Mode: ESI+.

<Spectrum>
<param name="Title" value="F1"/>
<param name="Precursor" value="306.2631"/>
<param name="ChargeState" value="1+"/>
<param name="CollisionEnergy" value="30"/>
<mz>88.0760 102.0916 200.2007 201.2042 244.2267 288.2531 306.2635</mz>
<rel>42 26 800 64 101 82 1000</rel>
<annotation>"C4H10NO+" "" "C12H26NO+" "" "C14H30NO2+ loss of C2H6O2" "C16H34NO3+ loss of H2O" "precursor"</annotation>
</Spectrum>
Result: Ion C16H36NO4+, likely [M+H]+ of C16H35NO4; structure open. RT 597 s.

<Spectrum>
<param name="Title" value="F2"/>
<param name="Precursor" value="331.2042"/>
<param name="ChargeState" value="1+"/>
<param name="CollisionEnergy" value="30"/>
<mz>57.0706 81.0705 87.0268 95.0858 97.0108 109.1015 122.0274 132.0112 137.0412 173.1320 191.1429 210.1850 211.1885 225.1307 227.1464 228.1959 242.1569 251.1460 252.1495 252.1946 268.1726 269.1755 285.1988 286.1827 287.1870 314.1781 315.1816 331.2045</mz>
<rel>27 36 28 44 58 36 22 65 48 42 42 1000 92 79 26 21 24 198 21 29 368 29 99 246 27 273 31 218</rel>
<annotation>"" "" "" "C7H11+" "C5H5S+" "" "" "C4H6NO2S+" "" "C13H17+" "C13H19O+" "C13H24NO+" "" "C13H21OS+" "" "" "" "C15H23OS+ loss of CH8N2O2" "" "" "C15H26NOS+ loss of CH5NO2" "" "" "" "" "C16H28NO3S+ loss of NH3" "" "precursor"</annotation>
</Spectrum>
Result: Ion formula C16H31N2O3S+; adduct and structure open. Class: Carboxylic acids and derivatives. RT 603 s.

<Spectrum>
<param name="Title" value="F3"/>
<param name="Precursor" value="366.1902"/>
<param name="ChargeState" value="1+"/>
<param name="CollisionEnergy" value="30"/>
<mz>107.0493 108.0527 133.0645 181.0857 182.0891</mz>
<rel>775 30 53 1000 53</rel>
<annotation>"C7H7O+ hydroxybenzyl" "" "C9H9O+" "C10H13O3+ (piece *Cc1ccc(OCC(O)CO)cc1)" ""</annotation>
</Spectrum>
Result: Bisphenol F Bis(2,3-dihydroxypropyl) Ether, OCC(O)COc1ccc(Cc2ccc(OCC(O)CO)cc2)cc1; C19H24O6, [M+NH4]+. No standard was run. RT 593 s.
Candidates for C19H24O6 [M+NH4]+, with the chance of each: Bisphenol F Bis(2,3-dihydroxypropyl) Ether, OCC(O)COc1ccc(Cc2ccc(OCC(O)CO)cc2)cc1: 0.90; other: 0.10

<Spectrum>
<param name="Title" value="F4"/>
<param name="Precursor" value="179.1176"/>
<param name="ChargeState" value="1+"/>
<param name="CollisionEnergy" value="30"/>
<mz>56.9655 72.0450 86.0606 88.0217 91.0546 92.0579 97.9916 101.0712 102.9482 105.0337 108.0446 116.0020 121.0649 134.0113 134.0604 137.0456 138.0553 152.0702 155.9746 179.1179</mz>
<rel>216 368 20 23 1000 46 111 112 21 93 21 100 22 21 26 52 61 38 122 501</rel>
<annotation>"" "C3H6NO+" "" "" "C7H7+ loss of C3H8N2O" "" "" "C4H9N2O+ loss of C6H6" "" "C7H5O+ loss of C3H10N2" "" "" "" "" "" "" "" "" "" "precursor"</annotation>
</Spectrum>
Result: Ion formula C10H15N2O+; adduct and structure open. Class: Benzene and substituted derivatives. RT 590 s.

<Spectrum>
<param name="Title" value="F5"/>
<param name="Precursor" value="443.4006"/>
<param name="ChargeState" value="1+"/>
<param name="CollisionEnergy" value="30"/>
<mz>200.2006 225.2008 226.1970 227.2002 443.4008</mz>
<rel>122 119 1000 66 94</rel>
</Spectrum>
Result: Unknown. RT 578 s.

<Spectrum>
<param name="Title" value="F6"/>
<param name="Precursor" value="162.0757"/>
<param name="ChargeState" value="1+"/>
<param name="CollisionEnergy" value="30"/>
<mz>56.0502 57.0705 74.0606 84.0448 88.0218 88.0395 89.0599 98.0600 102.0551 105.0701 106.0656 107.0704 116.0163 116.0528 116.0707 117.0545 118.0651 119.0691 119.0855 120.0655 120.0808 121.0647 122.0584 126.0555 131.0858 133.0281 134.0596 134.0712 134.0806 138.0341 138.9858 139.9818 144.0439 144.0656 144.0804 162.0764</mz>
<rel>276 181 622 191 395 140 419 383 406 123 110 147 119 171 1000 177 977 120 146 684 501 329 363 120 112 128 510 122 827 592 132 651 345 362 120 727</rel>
<annotation>"C3H6N+" "C4H9+" "C3H8NO+ loss of C3H4O3" "C4H6NO+ loss of C2H6O3" "" "C3H6NO2+ loss of C3H6O2" "C4H9O2+ loss of C2H3NO2" "C5H8NO+ loss of CH2O2 + H2O" "C4H8NO2+ loss of C2H4O2" "" "" "C4H11O3+ loss of C2HNO" "" "" "C5H10NO2+ loss of CH2O2" "C5H9O3+ loss of CH3NO" "" "" "" "C4H10NO3+ loss of C2H2O" "" "" "" "C6H8NO2+ loss of 2 H2O" "" "" "" "" "C5H12NO3+ loss of CO" "" "" "" "" "C6H10NO3+ loss of H2O" "" "precursor"</annotation>
</Spectrum>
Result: Ion C6H12NO4+, likely [M+H]+ of C6H11NO4; structure open. Class: Carboxylic acids and derivatives. RT 592 s.

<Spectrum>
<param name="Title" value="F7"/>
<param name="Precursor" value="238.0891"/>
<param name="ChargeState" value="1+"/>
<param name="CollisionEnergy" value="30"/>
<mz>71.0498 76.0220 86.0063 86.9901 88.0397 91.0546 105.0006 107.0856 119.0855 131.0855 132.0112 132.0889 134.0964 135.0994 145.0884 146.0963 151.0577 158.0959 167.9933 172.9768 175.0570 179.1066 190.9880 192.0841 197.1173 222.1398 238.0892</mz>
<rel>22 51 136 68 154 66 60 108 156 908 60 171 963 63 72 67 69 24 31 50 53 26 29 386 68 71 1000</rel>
<annotation>"" "C2H6NS+" "C3H4NS+" "C3H3OS+" "C3H6NO2+" "C7H7+" "C3H5O2S+" "C8H11+" "C9H11+" "C10H11+" "C4H6NO2S+" "" "C9H12N+" "" "" "C10H12N+ loss of C2H4O2S" "C9H11S+ loss of C3H5NO2" "" "" "" "C11H11S+ loss of CH5NO2" "" "" "C11H14NS+ loss of CH2O2" "" "" "precursor"</annotation>
</Spectrum>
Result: Ion C12H16NO2S+, likely [M+H]+ of C12H15NO2S; structure open. Class: Carboxylic acids and derivatives. RT 589 s.

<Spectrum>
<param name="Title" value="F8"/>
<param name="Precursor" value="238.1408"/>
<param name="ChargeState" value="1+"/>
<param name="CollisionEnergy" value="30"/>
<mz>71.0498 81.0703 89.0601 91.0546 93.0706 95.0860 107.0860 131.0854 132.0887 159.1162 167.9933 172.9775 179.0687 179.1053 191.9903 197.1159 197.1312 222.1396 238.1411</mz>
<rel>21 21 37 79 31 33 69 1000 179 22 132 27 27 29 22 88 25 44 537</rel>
<annotation>"" "" "" "C7H7+" "" "" "C8H11+" "C10H11+" "" "" "" "" "" "" "" "C9H18NaO3+ loss of C2H3N" "" "" "precursor"</annotation>
</Spectrum>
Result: Ion C11H21NNaO3+, likely [M+Na]+ of C11H21NO3; structure open. This ion alone may not settle the call. RT 607 s.

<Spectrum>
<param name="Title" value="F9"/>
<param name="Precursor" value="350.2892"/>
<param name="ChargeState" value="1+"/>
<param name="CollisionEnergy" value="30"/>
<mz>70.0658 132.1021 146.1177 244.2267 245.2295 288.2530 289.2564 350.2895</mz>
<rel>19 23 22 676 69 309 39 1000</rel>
<annotation>"" "" "" "C14H30NO2+" "" "C16H34NO3+ loss of C2H6O2" "" "precursor"</annotation>
</Spectrum>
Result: Ion C18H40NO5+, likely [M+H]+ of C18H39NO5; structure open. RT 604 s.
Candidates for C18H39NO5 [M+H]+, with the chance of each: CCCCCCCCN(CCOCCO)CCOCCOCCO (in silico): 0.19; other: 0.81

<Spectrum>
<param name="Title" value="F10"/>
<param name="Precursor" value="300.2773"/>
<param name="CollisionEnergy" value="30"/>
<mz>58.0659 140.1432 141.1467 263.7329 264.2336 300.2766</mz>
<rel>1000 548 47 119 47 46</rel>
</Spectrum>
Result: Unassigned. RT 602 s.

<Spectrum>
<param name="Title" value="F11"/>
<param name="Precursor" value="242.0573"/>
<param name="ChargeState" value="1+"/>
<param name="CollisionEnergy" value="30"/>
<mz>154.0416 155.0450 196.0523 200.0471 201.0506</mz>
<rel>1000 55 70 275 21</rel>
<annotation>"C8H9ClN+ loss of C3H4O3" "" "C10H11ClNO+ loss of CH2O2" "C9H11ClNO2+ loss of C2H2O" ""</annotation>
</Spectrum>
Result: Ion C11H13ClNO3+, likely [M+H]+ of C11H12ClNO3; structure open. Class: Carboxylic acids and derivatives. RT 595 s.
Candidates for C11H12ClNO3 [M+H]+, with the chance of each: N-acetyl-4-chlorophenylalanine, CC(=O)NC(Cc1ccc(Cl)cc1)C(=O)O: 0.19; 2-acetamido-3-(3-chlorophenyl)propanoic acid, CC(=O)NC(Cc1cccc(Cl)c1)C(=O)O: 0.09; 2-acetamido-3-(2-chlorophenyl)propanoic acid, CC(=O)NC(Cc1ccccc1Cl)C(=O)O: 0.07; other: 0.65

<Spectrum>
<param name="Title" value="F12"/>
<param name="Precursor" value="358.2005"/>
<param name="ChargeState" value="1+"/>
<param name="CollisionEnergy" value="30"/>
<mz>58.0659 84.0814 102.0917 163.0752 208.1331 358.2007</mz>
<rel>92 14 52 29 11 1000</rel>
<annotation>"C3H8N+" "C5H10N+" "C5H12NO+" "C10H11O2+" "C12H18NO2+" "precursor"</annotation>
</Spectrum>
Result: Ion formula C21H28NO4+; adduct and structure open. RT 616 s.

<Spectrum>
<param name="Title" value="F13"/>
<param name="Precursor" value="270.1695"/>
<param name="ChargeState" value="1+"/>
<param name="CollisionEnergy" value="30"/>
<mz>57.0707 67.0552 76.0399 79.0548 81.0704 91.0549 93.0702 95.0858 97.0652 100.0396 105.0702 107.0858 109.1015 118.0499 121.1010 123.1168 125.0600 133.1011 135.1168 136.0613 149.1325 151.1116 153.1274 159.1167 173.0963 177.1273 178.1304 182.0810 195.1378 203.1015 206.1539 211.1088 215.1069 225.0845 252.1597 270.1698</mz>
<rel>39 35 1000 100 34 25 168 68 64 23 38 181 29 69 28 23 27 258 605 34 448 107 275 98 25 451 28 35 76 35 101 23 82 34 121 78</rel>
<annotation>"" "" "C2H6NO2+" "C6H7+" "" "" "C7H9+" "C7H11+" "C6H9O+" "" "" "C8H11+" "" "C4H8NO3+" "" "" "" "C10H13+" "C10H15+" "" "C11H17+" "C10H15O+" "C10H17O+" "C12H15+" "" "C12H17O+ loss of C2H7NO3" "" "" "C12H19O2+ loss of C2H5NO2" "" "C13H20NO+ loss of CH2O2 + H2O" "" "" "" "C14H22NO3+ loss of H2O" "precursor"</annotation>
</Spectrum>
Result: Ion C14H24NO4+, likely [M+H]+ of C14H23NO4; structure open. Class: Carboxylic acids and derivatives. RT 589 s.
Candidates for C14H23NO4 [M+H]+, with the chance of each: CCCCCC1C(=O)CCC1CC(=O)NCC(=O)O (in silico): 0.12; other: 0.88

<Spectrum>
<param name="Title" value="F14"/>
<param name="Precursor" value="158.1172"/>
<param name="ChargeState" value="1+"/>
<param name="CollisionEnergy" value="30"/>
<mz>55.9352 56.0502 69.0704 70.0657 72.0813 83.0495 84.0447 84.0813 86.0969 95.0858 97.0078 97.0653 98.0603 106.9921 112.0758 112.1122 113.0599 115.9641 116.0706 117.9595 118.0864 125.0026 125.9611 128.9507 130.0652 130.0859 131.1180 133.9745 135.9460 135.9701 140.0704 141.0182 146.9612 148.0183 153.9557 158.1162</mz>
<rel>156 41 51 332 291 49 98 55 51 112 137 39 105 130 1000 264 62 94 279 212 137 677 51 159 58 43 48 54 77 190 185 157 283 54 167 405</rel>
<annotation>"" "C3H6N+" "C5H9+ loss of C3H7NO2" "C4H8N+ loss of C4H8O2" "C4H10N+ loss of C4H6O2" "C5H7O+ loss of C3H9NO" "C4H6NO+ loss of C4H10O" "C5H10N+ loss of C3H6O2" "C5H12N+ loss of C3H4O2" "C7H11+ loss of CH5NO2" "" "" "C5H8NO+ loss of C3H8O" "" "C6H10NO+ loss of C2H6O" "C7H14N+ loss of CH2O2" "C6H9O2+ loss of C2H7N" "" "C5H10NO2+ loss of C3H6" "" "C5H12NO2+ loss of C3H4" "" "" "" "" "C6H12NO2+ loss of C2H4" "" "" "" "" "" "" "" "" "" "precursor"</annotation>
</Spectrum>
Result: Ion C8H16NO2+, likely [M+H]+ of C8H15NO2; structure open. RT 586 s.

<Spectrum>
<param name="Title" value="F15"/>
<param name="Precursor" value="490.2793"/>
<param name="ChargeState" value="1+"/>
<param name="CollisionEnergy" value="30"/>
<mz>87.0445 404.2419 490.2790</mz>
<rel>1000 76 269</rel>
<annotation>"C4H7O2+" "" "precursor"</annotation>
</Spectrum>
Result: Ion formula C27H40NO7+; adduct and structure open. RT 603 s.

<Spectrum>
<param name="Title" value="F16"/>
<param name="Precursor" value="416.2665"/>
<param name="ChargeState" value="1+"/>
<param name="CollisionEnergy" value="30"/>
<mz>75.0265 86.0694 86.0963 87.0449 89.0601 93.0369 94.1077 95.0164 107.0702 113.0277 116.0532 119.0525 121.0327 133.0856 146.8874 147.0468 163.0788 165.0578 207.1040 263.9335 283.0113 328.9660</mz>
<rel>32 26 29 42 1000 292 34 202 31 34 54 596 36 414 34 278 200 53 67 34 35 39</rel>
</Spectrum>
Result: Unassigned. RT 608 s.

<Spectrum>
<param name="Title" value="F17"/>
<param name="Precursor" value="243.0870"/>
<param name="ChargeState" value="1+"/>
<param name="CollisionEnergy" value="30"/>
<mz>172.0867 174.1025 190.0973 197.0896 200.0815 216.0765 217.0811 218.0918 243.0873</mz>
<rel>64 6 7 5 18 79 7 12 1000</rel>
<annotation>"C10H10N3+ loss of C2HNO2" "" "" "" "C11H10N3O+ loss of HNCO" "C11H10N3O2+ loss of HCN" "" "" "precursor"</annotation>
</Spectrum>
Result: lumichrome, Cc1cc2nc3[nH]c(=O)[nH]c(=O)c3nc2cc1C; C12H10N4O2, [M+H]+. No standard was run. Class: Pteridines and derivatives. RT 578 s.
Candidates for C12H10N4O2 [M+H]+, with the chance of each: lumichrome, Cc1cc2nc3[nH]c(=O)[nH]c(=O)c3nc2cc1C: 0.94; other: 0.06

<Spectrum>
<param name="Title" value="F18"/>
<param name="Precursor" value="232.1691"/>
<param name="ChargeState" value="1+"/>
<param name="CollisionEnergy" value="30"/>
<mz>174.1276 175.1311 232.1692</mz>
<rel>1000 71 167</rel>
<annotation>"C12H16N+ loss of C3H6O" "" "precursor"</annotation>
</Spectrum>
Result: Ion formula C15H22NO+; adduct and structure open. RT 589 s.

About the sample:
Sample origin: Mus musculus
Mass spectrometer: Thermo Q Exactive Orbitrap
Run details: treatment: unilateral ischemia-reperfusion (UIR); material: kidney; time: day 21 after surgery; strain: C57BL/6; method: positive mode; surgery: UIR
Study: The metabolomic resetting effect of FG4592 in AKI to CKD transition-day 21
